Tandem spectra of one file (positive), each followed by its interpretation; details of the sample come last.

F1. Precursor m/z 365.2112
over 30%: 203.1793 [C15H23+], 163.0389 [C9H7O3+ (piece *Oc1ccc2ccc(=O)oc2c1)], 147.1167 [C11H15+], 133.1010 [C10H13+], 109.1012 [C8H13+], 95.0855 [C7H11+]
5 to 30%: 365.2106 [C24H29O3+ (precursor)], 215.0698 [C13H11O3+], 189.0543 [C11H9O3+], 175.0393 [C10H7O3+ (piece *COc1ccc2ccc(=O)oc2c1)], 161.1323 [C12H17+], 135.1169 [C10H15+], 123.1165 [C9H15+], 119.0853 [C9H11+], 107.0857 [C8H11+], 105.0697 [C8H9+], 93.0698 [C7H9+], 81.0700 [C6H9+]
Assignment: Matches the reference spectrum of 7-[(6-hydroxy-5,5,8a-trimethyl-2-methylidene-3,4,4a,6,7,8-hexahydro-1H-naphthalen-1-yl)methoxy]chromen-2-one. Formula C24H30O4, ion [M+H-H2O]+, structure O(CC1C(=C)CCC2C(C)(C)C(O)CCC12C)c1ccc2ccc(=O)oc2c1. Retention 11.0 min.

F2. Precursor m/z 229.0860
over 30%: 229.0860 [C14H13O3+ (precursor)], 187.0389 [C11H7O3+ (loss of C3H6)], 159.0441 [C10H7O2+ (loss of C4H6O)]
5 to 30%: 201.0909 [C13H13O2+ (loss of CO)], 201.0547 [C12H9O3+ (loss of C2H4)], 187.0746 [C12H11O2+ (loss of C2H2O)], 175.0391 [C10H7O3+ (loss of C4H6)], 159.1169
up to 5%: 173.1326, 131.0489
Assignment: Ion formula C14H13O3+; adduct and structure open. (p = 1.00). Retention 11.1 min.

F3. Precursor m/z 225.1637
over 30%: 225.1639 [C17H21+ (precursor)], 169.1012 [C13H13+ (loss of C4H8)], 155.0855 [C12H11+ (loss of C5H10)], 141.0696 [C11H9+ (loss of C6H12)]
5 to 30%: 197.1321 [C15H17+ (loss of C2H4)], 183.1167 [C14H15+ (loss of C3H6)], 167.0851 [C13H11+ (loss of C4H10)], 157.1008 [C12H13+ (loss of C5H8)], 154.0776 [C12H10+•], 153.0699 [C12H9+ (loss of C5H12)], 143.0854 [C11H11+ (loss of C6H10)], 129.0698 [C10H9+ (loss of C7H12)], 128.0622 [C10H8+•], 117.0697 [C9H9+], 115.0541 [C9H7+], 105.0698 [C8H9+], 91.0544 [C7H7+], 67.0546 [C5H7+]
Assignment: Ion formula C17H21+; adduct and structure open. (p = 1.00). Retention 11.8 min.

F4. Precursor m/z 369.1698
over 30%: 313.1071 [C18H17O5+ (loss of C4H8)], 300.0993 [C17H16O5+•], 299.0912 [C17H15O5+ (loss of C5H10)], 147.0439 [C9H7O2+], 69.0702 [C5H9+]
5 to 30%: 369.1680 [C22H25O5+ (precursor)], 301.1061 [C17H17O5+ (loss of C5H8)], 285.0768, 259.1328 [C16H19O3+], 191.1062 [C12H15O2+], 191.0704 [C11H11O3+], 178.0625 [C10H10O3+•], 173.0605 [C11H9O2+], 167.0703 [C9H11O3+], 161.0595 [C10H9O2+], 153.0543 [C8H9O3+], 149.0596 [C9H9O2+], 123.0442 [C7H7O2+]
Assignment: Ion formula C22H25O5+; adduct and structure open. (p = 0.96). Retention 12.0 min.

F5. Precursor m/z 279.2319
over 30%: 279.2323 [C18H31O2+ (precursor)], 109.1011 [C8H13+], 95.0855 [C7H11+], 81.0700 [C6H9+], 67.0545 [C5H7+]
5 to 30%: 243.2105 [C18H27+ (loss of 2 H2O)], 173.1328, 137.1323 [C10H17+], 135.1169 [C10H15+], 123.1168 [C9H15+], 121.1010 [C9H13+], 93.0699 [C7H9+], 83.0858 [C6H11+], 80.9480, 79.0545 [C6H7+], 69.0701 [C5H9+], 57.0703 [C4H9+], 55.0548 [C4H7+]
Assignment: Ion formula C18H31O2+; adduct and structure open. (p = 1.00). Retention 12.0 min.

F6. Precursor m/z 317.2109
over 30%: 317.2109 [C20H29O3+ (precursor)], 173.0961 [C12H13O+], 165.1273 [C11H17O+], 145.0647 [C10H9O+]
5 to 30%: 299.2003 [C20H27O2+ (loss of H2O)], 225.1275, 201.1270 [C14H17O+], 171.0806 [C12H11O+], 151.0753 [C9H11O2+], 149.0593 [C9H9O2+], 147.0804 [C10H11O+], 145.1013 [C11H13+], 135.0801 [C9H11O+], 107.0855 [C8H11+], 97.0647 [C6H9O+], 95.0491 [C6H7O+], 81.0700 [C6H9+], 69.0702 [C5H9+]
Assignment: Ion formula C20H29O3+; adduct and structure open. (p = 0.99). Retention 12.5 min.

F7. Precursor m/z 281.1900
over 30%: 281.1902 [C20H25O+ (precursor)], 239.1431 [C17H19O+ (loss of C3H6)], 225.1273 [C16H17O+ (loss of C4H8)], 183.0803 [C13H11O+ (loss of C7H14)]
5 to 30%: 211.1115 [C15H15O+ (loss of C5H10)], 199.1112 [C14H15O+ (loss of C6H10)], 197.0963 [C14H13O+ (loss of C6H12)], 187.1474 [C14H19+ (loss of C6H6O)], 187.1115 [C13H15O+ (loss of C7H10)], 183.1165 [C14H15+ (loss of C6H10O)], 173.0959 [C12H13O+], 169.0647 [C12H9O+], 159.0804 [C11H11O+], 145.0643 [C10H9O+], 131.0486 [C9H7O+], 107.0853 [C8H11+], 82.9449, 69.0702 [C5H9+]
Assignment: Ion formula C20H25O+; adduct and structure open. (p = 0.99). Retention 12.6 min.

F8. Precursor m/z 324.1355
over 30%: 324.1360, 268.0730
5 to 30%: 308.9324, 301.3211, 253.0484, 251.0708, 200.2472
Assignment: Not annotated. Retention 13.2 min.

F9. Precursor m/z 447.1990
over 30%: 447.1971 [C22H32NaO8+ (precursor)], 161.0598 [C10H9O2+], 133.0647 [C9H9O+], 105.0700 [C8H9+]
5 to 30%: 345.1311, 276.9366, 151.0753 [C9H11O2+], 85.0648 [C5H9O+], 57.0704 [C4H9+]
up to 5%: 164.8663, 85.8662, 72.0954
Assignment: Tentative: Didrovaltrate (C22H32O8, [M+Na]+), CC(=O)OC1CC2C(COC(=O)CC(C)C)=COC(OC(=O)CC(C)C)C2C12CO2, or a close isomer. Retention 14.8 min.

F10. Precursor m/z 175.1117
over 30%: 175.1118 [C12H15O+ (precursor)]
5 to 30%: 157.1012 [C12H13+ (loss of H2O)], 147.1168 [C11H15+ (loss of CO)], 133.0647 [C9H9O+ (loss of C3H6)], 105.0700 [C8H9+ (loss of C4H6O)], 95.0491 [C6H7O+ (loss of C6H8)], 93.0700 [C7H9+ (loss of C5H6O)], 81.0701 [C6H9+ (loss of C6H6O)], 81.0337 [C5H5O+ (loss of C7H10)]
up to 5%: 147.0803 [C10H11O+ (loss of C2H4)], 142.0775, 133.1012 [C10H13+ (loss of C2H2O)], 131.0858 [C10H11+ (loss of C2H4O)], 129.0696 [C10H9+ (loss of C2H6O)], 119.0856 [C9H11+ (loss of C3H4O)], 119.0492 [C8H7O+ (loss of C4H8)], 91.0541 [C7H7+ (loss of C5H8O)], 67.0545 [C5H7+]
Assignment: Ion formula C12H15O+; adduct and structure open. (p = 0.99). Retention 17.9 min.

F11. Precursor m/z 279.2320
over 30%: 279.2313 [C18H31O2+ (precursor)], 123.1168 [C9H15+], 109.1011 [C8H13+], 95.0855 [C7H11+], 81.0700 [C6H9+], 67.0546 [C5H7+]
5 to 30%: 151.1479 [C11H19+], 137.1329 [C10H17+], 135.1169 [C10H15+], 121.1013 [C9H13+], 107.0857 [C8H11+], 69.0701 [C5H9+]
up to 5%: 173.1322, 161.1320 [C12H17+], 133.1005 [C10H13+], 93.0699 [C7H9+], 83.0854 [C6H11+], 79.0544 [C6H7+]
Assignment: Ion formula C18H31O2+; adduct and structure open. (p = 1.00). Retention 18.0 min.

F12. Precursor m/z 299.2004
over 30%: 299.2007 [C20H27O2+ (precursor)]
5 to 30%: 281.1898 [C20H25O+ (loss of H2O)], 271.2060 [C19H27O+ (loss of CO)], 239.1430 [C17H19O+ (loss of C3H8O)], 217.1587 [C15H21O+ (loss of C5H6O)], 185.1317 [C14H17+], 175.1116 [C12H15O+], 173.0961 [C12H13O+], 163.1120 [C11H15O+], 149.0961 [C10H13O+], 135.0806 [C9H11O+], 131.0854 [C10H11+], 125.0966 [C8H13O+], 123.0804 [C8H11O+], 121.1012 [C9H13+], 93.0700 [C7H9+], 81.0336 [C5H5O+], 69.0701 [C5H9+]
Assignment: Ion formula C20H27O2+; adduct and structure open. (p = 1.00). Retention 18.1 min.

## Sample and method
Instrument: Q Exactive
Preparation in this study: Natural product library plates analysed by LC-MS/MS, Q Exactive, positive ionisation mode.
Study design: A library of natural product samples arranged in multi-well plates was profiled by LC-MS/MS in positive mode on a Q Exactive for GNPS spectral library building. No treatment comparison is designed.
Method: Q Exactive, positive mode
Material: natural product library plate
Study: NIH NPAC ACONN Natural Products - Q-Exactive - Positive
